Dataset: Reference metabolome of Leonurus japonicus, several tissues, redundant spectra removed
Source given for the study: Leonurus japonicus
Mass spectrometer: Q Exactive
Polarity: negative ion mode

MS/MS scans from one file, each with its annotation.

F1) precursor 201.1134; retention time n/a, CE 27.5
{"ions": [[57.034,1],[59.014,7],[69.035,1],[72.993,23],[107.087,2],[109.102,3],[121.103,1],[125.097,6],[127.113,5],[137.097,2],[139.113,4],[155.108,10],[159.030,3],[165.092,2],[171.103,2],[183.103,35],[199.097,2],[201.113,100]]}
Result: The ion is C10H17O4-. (p = 1.00).
Peak formulas, by exact mass: 59.014 = C2H3O2- | 72.993 = C2HO3- | 107.087 = C8H11- (C2H6O4 lost) | 109.102 = C8H13- (C2H4O4 lost) | 125.097 = C8H13O- (C2H4O3 lost) | 127.113 = C8H15O- (C2H2O3 lost) | 137.097 = C9H13O- (CH2O2 + H2O lost) | 139.113 = C9H15O- (CH2O3 lost) | 155.108 = C9H15O2- (CH2O2 lost) | 165.092 = C10H13O2- (2 H2O lost) | 171.103 = C9H15O3- (CH2O lost) | 183.103 = C10H15O3- (H2O lost) | 201.113 = C10H17O4- precursor

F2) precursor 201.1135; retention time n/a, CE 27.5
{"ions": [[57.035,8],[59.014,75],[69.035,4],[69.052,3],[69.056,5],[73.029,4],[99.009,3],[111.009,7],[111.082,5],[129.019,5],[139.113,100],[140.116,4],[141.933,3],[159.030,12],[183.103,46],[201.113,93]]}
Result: Formula C10H18O4, ion [M-H]-. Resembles Sebacic acid (O=C(O)CCCCCCCCC(=O)O) but not peak for peak; possibly an isomer.
Peak formulas, by exact mass: 57.035 = C3H5O- | 111.082 = C7H11O- (C3H6O3 lost) | 139.113 = C9H15O- (CH2O3 lost) | 183.103 = C10H15O3- (H2O lost) | 201.113 = C10H17O4- precursor

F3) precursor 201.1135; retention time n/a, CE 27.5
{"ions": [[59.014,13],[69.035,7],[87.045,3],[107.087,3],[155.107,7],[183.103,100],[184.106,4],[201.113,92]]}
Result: The ion is C10H17O4-. (p = 1.00).
Peak formulas, by exact mass: 59.014 = C2H3O2- | 69.035 = C4H5O- | 155.107 = C9H15O2- (CH2O2 lost) | 183.103 = C10H15O3- (H2O lost) | 201.113 = C10H17O4- precursor

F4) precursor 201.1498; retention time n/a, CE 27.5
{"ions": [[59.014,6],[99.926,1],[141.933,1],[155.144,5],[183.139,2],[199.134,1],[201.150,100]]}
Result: The ion is C11H21O3-. (p = 1.00).
Peak formulas, by exact mass: 59.014 = C2H3O2- | 155.144 = C10H19O- (CH2O2 lost) | 183.139 = C11H19O2- (H2O lost) | 201.150 = C11H21O3- precursor

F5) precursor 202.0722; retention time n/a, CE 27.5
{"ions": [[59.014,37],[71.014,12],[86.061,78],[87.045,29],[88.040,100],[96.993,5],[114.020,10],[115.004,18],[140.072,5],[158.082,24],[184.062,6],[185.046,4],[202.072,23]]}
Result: Ion C8H12NO5-, likely [M-H]- of C8H13NO5; structure open. (p = 0.98).
Candidates for C8H13NO5 [M-H]-, with the chance of each: 2-(butanoylamino)butanedioic acid, CCCC(=O)NC(CC(=O)O)C(=O)O, p=0.49 | 2-(2-methylpropanoylamino)butanedioic acid, CC(C)C(=O)NC(CC(=O)O)C(=O)O (in silico), p=0.06 | not listed, p=0.45
Peak formulas, by exact mass: 59.014 = C2H3O2- | 71.014 = C3H3O2- | 86.061 = C4H8NO- | 87.045 = C4H7O2- | 88.040 = C3H6NO2- | 96.993 = C4HO3- | 114.020 = C4H4NO3- (C4H8O2 lost) | 115.004 = C4H3O4- (C4H9NO lost) | 140.072 = C7H10NO2- (CH2O3 lost) | 158.082 = C7H12NO3- (CO2 lost) | 184.062 = C8H10NO4- (H2O lost) | 202.072 = C8H12NO5- precursor

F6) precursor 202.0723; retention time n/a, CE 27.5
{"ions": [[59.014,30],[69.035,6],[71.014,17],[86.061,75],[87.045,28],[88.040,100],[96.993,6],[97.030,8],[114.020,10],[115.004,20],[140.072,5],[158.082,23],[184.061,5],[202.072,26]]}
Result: Ion C8H12NO5-, likely [M-H]- of C8H13NO5; structure open. Class: Carboxylic acids and derivatives. (p = 0.97).
Candidates for C8H13NO5 [M-H]-, with the chance of each: 2-(butanoylamino)butanedioic acid, CCCC(=O)NC(CC(=O)O)C(=O)O, p=0.49 | 2-(2-methylpropanoylamino)butanedioic acid, CC(C)C(=O)NC(CC(=O)O)C(=O)O (in silico), p=0.06 | not listed, p=0.45
Peak formulas, by exact mass: 59.014 = C2H3O2- | 69.035 = C4H5O- | 71.014 = C3H3O2- | 86.061 = C4H8NO- | 87.045 = C4H7O2- | 88.040 = C3H6NO2- | 96.993 = C4HO3- | 97.030 = C5H5O2- | 114.020 = C4H4NO3- (C4H8O2 lost) | 115.004 = C4H3O4- (C4H9NO lost) | 140.072 = C7H10NO2- (CH2O3 lost) | 158.082 = C7H12NO3- (CO2 lost) | 184.061 = C8H10NO4- (H2O lost) | 202.072 = C8H12NO5- precursor

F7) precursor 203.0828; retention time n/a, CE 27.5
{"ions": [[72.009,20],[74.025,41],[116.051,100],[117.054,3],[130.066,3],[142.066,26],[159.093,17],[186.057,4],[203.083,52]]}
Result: [M-H]- of Tryptophan (C11H12N2O2); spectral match. NC(Cc1c[nH]c2ccccc12)C(=O)O.
Peak formulas, by exact mass: 72.009 = C2H2NO2- | 74.025 = C2H4NO2- glycinate | 116.051 = C8H6N- from *c1c[nH]c2ccccc12 | 130.066 = C9H8N- from *Cc1c[nH]c2ccccc12 | 142.066 = C10H8N- (CH3NO2 lost) | 159.093 = C10H11N2- (CO2 lost) | 186.057 = C11H8NO2- (NH3 lost) | 203.083 = C11H11N2O2- precursor

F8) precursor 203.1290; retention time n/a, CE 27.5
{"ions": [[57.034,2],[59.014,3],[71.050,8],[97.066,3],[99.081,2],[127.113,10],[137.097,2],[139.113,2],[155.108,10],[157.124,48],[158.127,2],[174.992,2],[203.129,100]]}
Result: The ion is C10H19O4-. (p = 1.00).
Peak formulas, by exact mass: 57.034 = C3H5O- | 59.014 = C2H3O2- | 71.050 = C4H7O- | 97.066 = C6H9O- | 99.081 = C6H11O- | 127.113 = C8H15O- (C2H4O3 lost) | 137.097 = C9H13O- (CH6O3 lost) | 139.113 = C9H15O- (CH2O2 + H2O lost) | 155.108 = C9H15O2- (CH4O2 lost) | 157.124 = C9H17O2- (CH2O2 lost) | 203.129 = C10H19O4- precursor

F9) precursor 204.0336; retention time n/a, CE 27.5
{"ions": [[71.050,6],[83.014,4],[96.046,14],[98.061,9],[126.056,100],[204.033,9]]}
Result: Ion C7H10NO4S-, likely [M-H]- of C7H11NO4S; structure open. (p = 0.99).
Candidates for C7H11NO4S [M-H]-, with the chance of each: O=CCCC(=O)NC(CS)C(=O)O (in silico), p=0.17 | CCC(=O)C(=O)NC(CS)C(=O)O (in silico), p=0.06 | not listed, p=0.77
Peak formulas, by exact mass: 71.050 = C4H7O- | 96.046 = C5H6NO- | 98.061 = C5H8NO- | 126.056 = C6H8NO2- (CH2O2S lost) | 204.033 = C7H10NO4S- precursor

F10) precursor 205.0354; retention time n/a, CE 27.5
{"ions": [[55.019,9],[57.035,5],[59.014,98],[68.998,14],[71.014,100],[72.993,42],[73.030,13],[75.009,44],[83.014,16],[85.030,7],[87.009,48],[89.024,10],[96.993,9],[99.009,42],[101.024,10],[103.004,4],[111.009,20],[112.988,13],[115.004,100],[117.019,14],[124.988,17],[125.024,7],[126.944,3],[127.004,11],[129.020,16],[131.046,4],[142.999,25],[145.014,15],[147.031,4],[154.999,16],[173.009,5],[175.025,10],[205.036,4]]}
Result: The ion is C7H9O7-. (p = 1.00).
Peak formulas, by exact mass: 55.019 = C3H3O- | 57.035 = C3H5O- | 59.014 = C2H3O2- | 68.998 = C3HO2- | 71.014 = C3H3O2- | 72.993 = C2HO3- | 73.030 = C3H5O2- | 75.009 = C2H3O3- | 83.014 = C4H3O2- | 85.030 = C4H5O2- | 87.009 = C3H3O3- | 89.024 = C3H5O3- | 96.993 = C4HO3- | 99.009 = C4H3O3- | 101.024 = C4H5O3- | 111.009 = C5H3O3- (C2H6O4 lost) | 112.988 = C4HO4- (C3H8O3 lost) | 115.004 = C4H3O4- (C3H6O3 lost) | 117.019 = C4H5O4- (C3H4O3 lost) | 125.024 = C6H5O3- (CH4O4 lost) | 127.004 = C5H3O4- (C2H6O3 lost) | 129.020 = C5H5O4- (C2H4O3 lost) | 142.999 = C5H3O5- (C2H6O2 lost) | 145.014 = C5H5O5- (C2H4O2 lost) | 173.009 = C6H5O6- (CH4O lost) | 175.025 = C6H7O6- (CH2O lost) | 205.036 = C7H9O7- precursor

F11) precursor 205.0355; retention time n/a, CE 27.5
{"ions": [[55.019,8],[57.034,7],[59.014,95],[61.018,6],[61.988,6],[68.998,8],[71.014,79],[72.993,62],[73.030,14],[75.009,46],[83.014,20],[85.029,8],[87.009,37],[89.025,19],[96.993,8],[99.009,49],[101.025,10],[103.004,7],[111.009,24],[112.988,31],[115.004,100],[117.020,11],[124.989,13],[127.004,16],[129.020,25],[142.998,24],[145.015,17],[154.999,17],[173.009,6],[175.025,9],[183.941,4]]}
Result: The ion is C7H9O7-. (p = 1.00).
Peak formulas, by exact mass: 55.019 = C3H3O- | 57.034 = C3H5O- | 59.014 = C2H3O2- | 68.998 = C3HO2- | 71.014 = C3H3O2- | 72.993 = C2HO3- | 73.030 = C3H5O2- | 75.009 = C2H3O3- | 83.014 = C4H3O2- | 85.029 = C4H5O2- | 87.009 = C3H3O3- | 89.025 = C3H5O3- | 96.993 = C4HO3- | 99.009 = C4H3O3- | 101.025 = C4H5O3- | 103.004 = C3H3O4- | 111.009 = C5H3O3- (C2H6O4 lost) | 112.988 = C4HO4- (C3H8O3 lost) | 115.004 = C4H3O4- (C3H6O3 lost) | 117.020 = C4H5O4- (C3H4O3 lost) | 127.004 = C5H3O4- (C2H6O3 lost) | 129.020 = C5H5O4- (C2H4O3 lost) | 142.998 = C5H3O5- (C2H6O2 lost) | 145.015 = C5H5O5- (C2H4O2 lost) | 173.009 = C6H5O6- (CH4O lost) | 175.025 = C6H7O6- (CH2O lost)

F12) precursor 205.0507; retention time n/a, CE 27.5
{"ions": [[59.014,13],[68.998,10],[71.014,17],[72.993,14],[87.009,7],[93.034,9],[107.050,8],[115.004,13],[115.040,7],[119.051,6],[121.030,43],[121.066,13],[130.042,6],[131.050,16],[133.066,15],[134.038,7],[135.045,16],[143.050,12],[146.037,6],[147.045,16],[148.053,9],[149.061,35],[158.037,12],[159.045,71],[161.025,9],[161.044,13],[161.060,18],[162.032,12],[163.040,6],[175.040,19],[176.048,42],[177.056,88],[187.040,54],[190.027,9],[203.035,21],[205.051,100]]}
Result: The ion is C11H9O4-. (p = 1.00).
Peak formulas, by exact mass: 59.014 = C2H3O2- | 68.998 = C3HO2- | 71.014 = C3H3O2- | 72.993 = C2HO3- | 87.009 = C3H3O3- | 93.034 = C6H5O- | 107.050 = C7H7O- (C4H2O3 lost) | 115.004 = C4H3O4- (C7H6 lost) | 119.051 = C8H7O- (C3H2O3 lost) | 121.030 = C7H5O2- (C4H4O2 lost) | 121.066 = C8H9O- (C3O3 lost) | 131.050 = C9H7O- (C2H2O3 lost) | 133.066 = C9H9O- (C2O3 lost) | 135.045 = C8H7O2- (C3H2O2 lost) | 143.050 = C10H7O- (CH2O3 lost) | 147.045 = C9H7O2- (C2H2O2 lost) | 148.053 = C9H8O2-• | 149.061 = C9H9O2- (C2O2 lost) | 158.037 = C10H6O2-• | 159.045 = C10H7O2- (CH2O2 lost) | 161.025 = C9H5O3- (C2H4O lost) | 161.060 = C10H9O2- (CO2 lost) | 162.032 = C9H6O3-• | 163.040 = C9H7O3- (C2H2O lost) | 175.040 = C10H7O3- (CH2O lost) | 176.048 = C10H8O3-• | 177.056 = C10H9O3- (CO lost) | 187.040 = C11H7O3- (H2O lost) | 190.027 = C10H6O4-• | 205.051 = C11H9O4- precursor
